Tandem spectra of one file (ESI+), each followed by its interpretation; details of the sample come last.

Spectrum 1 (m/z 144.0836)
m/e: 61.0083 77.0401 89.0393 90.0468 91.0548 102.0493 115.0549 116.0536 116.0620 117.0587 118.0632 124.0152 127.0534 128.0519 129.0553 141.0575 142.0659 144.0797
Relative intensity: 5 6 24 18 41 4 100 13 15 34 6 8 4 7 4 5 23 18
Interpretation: Ion formula C10H10N+; adduct and structure open. Estimated probability 0.92. It comes off at 2.7 min.
Annotated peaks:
144.0797: precursor
127.0534: C10H7+ loss of NH3
115.0549: C9H7+ loss of CH3N
91.0548: C7H7+ loss of C3H3N
89.0393: C7H5+ loss of C3H5N
77.0401: C6H5+ loss of C4H5N

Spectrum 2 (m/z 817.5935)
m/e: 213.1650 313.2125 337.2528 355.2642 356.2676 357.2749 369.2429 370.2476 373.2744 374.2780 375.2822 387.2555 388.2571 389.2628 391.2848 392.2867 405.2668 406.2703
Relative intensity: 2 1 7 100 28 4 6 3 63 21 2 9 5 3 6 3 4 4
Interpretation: Ion formula C48H81O10+; adduct and structure open. Likely class: Steroids and steroid derivatives. Estimated probability 1.00. It comes off at 4.9 min.
Annotated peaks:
391.2848: C24H39O4+
387.2555: C24H35O4+
373.2744: C24H37O3+
355.2642: C24H35O2+
Ranked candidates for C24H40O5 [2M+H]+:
cholic acid, CC(CCC(=O)O)C1CCC2C3C(O)CC4CC(O)CCC4(C)C3CC(O)C12C, p=30%
none of these, p=70%

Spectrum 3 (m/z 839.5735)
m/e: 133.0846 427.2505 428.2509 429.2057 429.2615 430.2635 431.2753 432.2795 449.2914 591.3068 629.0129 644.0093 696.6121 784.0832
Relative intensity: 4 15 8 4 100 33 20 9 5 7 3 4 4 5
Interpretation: Ion formula C48H80NaO10+; adduct and structure open. Another ion of the same compound would help confirm this. Estimated probability 0.90. It comes off at 4.9 min.
Annotated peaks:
449.2914: C26H41O6+

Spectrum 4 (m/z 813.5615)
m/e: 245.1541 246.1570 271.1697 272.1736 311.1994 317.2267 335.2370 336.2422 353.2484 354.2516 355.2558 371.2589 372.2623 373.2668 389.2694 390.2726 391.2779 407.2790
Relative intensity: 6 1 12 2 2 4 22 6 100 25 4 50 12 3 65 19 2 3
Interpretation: Ion formula C48H77O10+; adduct and structure open. Likely class: Steroids and steroid derivatives. Estimated probability 1.00. It comes off at 5.2 min.
Annotated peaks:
389.2694: C24H37O4+
371.2589: C24H35O3+
271.1697: C18H23O2+
245.1541: C16H21O2+
Ranked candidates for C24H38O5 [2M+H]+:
3-alpha-7-beta-12-keto, CC(CCC(=O)O)C1CCC2C3C(O)CC4CC(O)CCC4(C)C3CC(=O)C12C, p=30%
none of these, p=70%

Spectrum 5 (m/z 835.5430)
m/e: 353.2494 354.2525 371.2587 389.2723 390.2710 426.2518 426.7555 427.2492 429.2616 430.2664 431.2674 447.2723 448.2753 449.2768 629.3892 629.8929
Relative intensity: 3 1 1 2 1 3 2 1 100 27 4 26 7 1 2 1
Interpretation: Ion formula C48H76NaO10+; adduct and structure open. Likely class: Steroids and steroid derivatives. Estimated probability 0.97. It comes off at 5.2 min.
Ranked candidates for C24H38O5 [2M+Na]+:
7-Ketodeoxycholic acid, CC(CCC(=O)O)C1CCC2C3C(=O)CC4CC(O)CCC4(C)C3CC(O)C12C, p=30%
none of these, p=70%

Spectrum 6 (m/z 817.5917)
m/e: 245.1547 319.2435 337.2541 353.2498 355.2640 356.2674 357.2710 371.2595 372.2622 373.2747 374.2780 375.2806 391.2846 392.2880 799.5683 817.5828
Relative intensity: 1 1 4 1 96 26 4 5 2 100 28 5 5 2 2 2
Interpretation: Ion formula C48H81O10+; adduct and structure open. Likely class: Steroids and steroid derivatives. Estimated probability 1.00. It comes off at 5.5 min.
Annotated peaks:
817.5828: precursor
391.2846: C24H39O4+
373.2747: C24H37O3+
371.2595: C24H35O3+
355.2640: C24H35O2+
Ranked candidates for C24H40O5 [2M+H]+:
cholic acid, CC(CCC(=O)O)C1CCC2C3C(O)CC4CC(O)CCC4(C)C3CC(O)C12C, p=30%
none of these, p=70%

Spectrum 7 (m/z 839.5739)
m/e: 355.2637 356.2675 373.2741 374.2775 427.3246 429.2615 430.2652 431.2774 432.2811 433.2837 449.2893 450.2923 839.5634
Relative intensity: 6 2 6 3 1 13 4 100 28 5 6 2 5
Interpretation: Ion formula C48H80NaO10+; adduct and structure open. Likely class: Steroids and steroid derivatives. Estimated probability 1.00. It comes off at 5.5 min.
Annotated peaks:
839.5634: precursor
373.2741: C24H37O3+
355.2637: C24H35O2+
Ranked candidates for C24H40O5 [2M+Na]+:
cholic acid, CC(CCC(=O)O)C1CCC2C3C(O)CC4CC(O)CCC4(C)C3CC(O)C12C, p=30%
Muricholic acid, CC(CCC(=O)O)C1CCC2C3C(O)C(O)C4CC(O)CCC4(C)C3CCC12C, p=7%
none of these, p=63%

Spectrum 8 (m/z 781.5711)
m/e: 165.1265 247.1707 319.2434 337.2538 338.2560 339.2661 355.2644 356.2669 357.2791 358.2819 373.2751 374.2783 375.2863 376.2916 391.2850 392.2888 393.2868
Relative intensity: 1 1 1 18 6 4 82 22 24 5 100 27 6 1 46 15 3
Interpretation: Ion formula C48H77O8+; adduct and structure open. Likely class: Steroids and steroid derivatives. Estimated probability 1.00. It comes off at 5.9 min.
Annotated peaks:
391.2850: C24H39O4+
375.2863: C24H39O3+
373.2751: C24H37O3+
357.2791: C24H37O2+
355.2644: C24H35O2+

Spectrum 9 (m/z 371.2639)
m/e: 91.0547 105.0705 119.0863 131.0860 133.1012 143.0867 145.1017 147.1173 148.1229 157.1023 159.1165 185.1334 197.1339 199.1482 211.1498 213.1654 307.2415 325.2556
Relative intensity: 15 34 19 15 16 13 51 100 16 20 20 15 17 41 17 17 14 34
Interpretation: Ion formula C24H35O3+; adduct and structure open. Likely class: Steroids and steroid derivatives. Estimated probability 1.00. It comes off at 6.1 min.
Annotated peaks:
307.2415: C23H31+ loss of CH2O2 + H2O
199.1482: C15H19+
185.1334: C14H17+
159.1165: C12H15+
147.1173: C11H15+
145.1017: C11H13+
133.1012: C10H13+
131.0860: C10H11+
119.0863: C9H11+
105.0705: C8H9+
91.0547: C7H7+
Ranked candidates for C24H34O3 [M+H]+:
CC(CCC(=O)O)C1CCC2C3C=CC4C=CCCC4(C)C3CC(=O)C12C (in silico), p=10%
3-Oxo-5beta-chola-8(14),11-dien-24-oic Acid, CC(CCC(=O)O)C1CCC2=C3CCC4CC(=O)CCC4(C)C3C=CC21C, p=4%
none of these, p=86%

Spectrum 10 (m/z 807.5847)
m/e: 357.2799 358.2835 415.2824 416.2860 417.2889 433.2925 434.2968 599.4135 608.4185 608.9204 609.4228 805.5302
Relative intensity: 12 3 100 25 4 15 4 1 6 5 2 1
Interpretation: Ion formula C48H80NaO8+; adduct and structure open. Likely class: Steroids and steroid derivatives. Estimated probability 1.00. It comes off at 6.3 min.
Annotated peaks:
357.2799: C24H37O2+
Ranked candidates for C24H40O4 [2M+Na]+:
Deoxycholic acid, CC(CCC(=O)O)C1CCC2C3CCC4CC(O)CCC4(C)C3CC(O)C12C, p=30%
ChenoDeoxyCholic acid, CC(CCC(=O)O)C1CCC2C3C(O)CC4CC(O)CCC4(C)C3CCC12C, p=12%
none of these, p=58%

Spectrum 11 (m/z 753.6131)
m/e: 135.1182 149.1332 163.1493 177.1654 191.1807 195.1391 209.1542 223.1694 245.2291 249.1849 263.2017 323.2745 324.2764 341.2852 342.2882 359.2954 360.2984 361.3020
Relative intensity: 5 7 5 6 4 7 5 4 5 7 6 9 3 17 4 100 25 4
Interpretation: Ion formula C48H81O6+; adduct and structure open. Likely class: Steroids and steroid derivatives. Estimated probability 1.00. It comes off at 7.3 min.
Annotated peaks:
359.2954: C24H39O2+
341.2852: C24H37O+
323.2745: C24H35+
263.2017: C17H27O2+
249.1849: C16H25O2+
223.1694: C14H23O2+
209.1542: C13H21O2+
195.1391: C12H19O2+
191.1807: C14H23+
149.1332: C11H17+
Ranked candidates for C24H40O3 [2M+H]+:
Lithocholic acid, CC(CCC(=O)O)C1CCC2C3CCC4CC(O)CCC4(C)C3CCC12C, p=30%
none of these, p=70%

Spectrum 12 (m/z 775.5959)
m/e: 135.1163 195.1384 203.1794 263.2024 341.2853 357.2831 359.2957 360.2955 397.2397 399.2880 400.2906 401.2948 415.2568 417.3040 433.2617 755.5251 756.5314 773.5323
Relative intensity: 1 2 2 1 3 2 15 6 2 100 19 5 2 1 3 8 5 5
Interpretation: Ion formula C48H80NaO6+; adduct and structure open. Likely class: Steroids and steroid derivatives. Estimated probability 1.00. It comes off at 7.3 min.
Annotated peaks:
359.2957: C24H39O2+
Ranked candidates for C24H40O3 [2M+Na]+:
Lithocholic acid, CC(CCC(=O)O)C1CCC2C3CCC4CC(O)CCC4(C)C3CCC12C, p=30%
none of these, p=70%

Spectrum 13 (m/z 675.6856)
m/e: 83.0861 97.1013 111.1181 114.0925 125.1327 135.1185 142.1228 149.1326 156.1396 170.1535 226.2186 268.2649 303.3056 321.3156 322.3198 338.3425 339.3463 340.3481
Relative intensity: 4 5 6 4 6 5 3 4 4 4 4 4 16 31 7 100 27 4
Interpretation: Ion formula C44H87N2O2+; adduct and structure open. Likely class: Fatty Acyls. Estimated probability 0.99. It comes off at 9.9 min.
Annotated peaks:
338.3425: C22H44NO+
321.3156: C22H41O+
303.3056: C22H39+
125.1327: C9H17+
97.1013: C7H13+

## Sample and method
Source: Homo sapiens
Instrument: maXis
Preparation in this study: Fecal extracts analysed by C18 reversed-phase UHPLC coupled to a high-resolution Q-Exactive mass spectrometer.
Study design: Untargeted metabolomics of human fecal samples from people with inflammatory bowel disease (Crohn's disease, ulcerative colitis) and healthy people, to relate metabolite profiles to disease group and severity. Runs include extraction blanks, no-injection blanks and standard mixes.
Material: feces
Clinical group: Crohn's disease
Data set: IBD Severity Part 2 Human Samples
Keywords: Human, IBD, Fecal, Serum
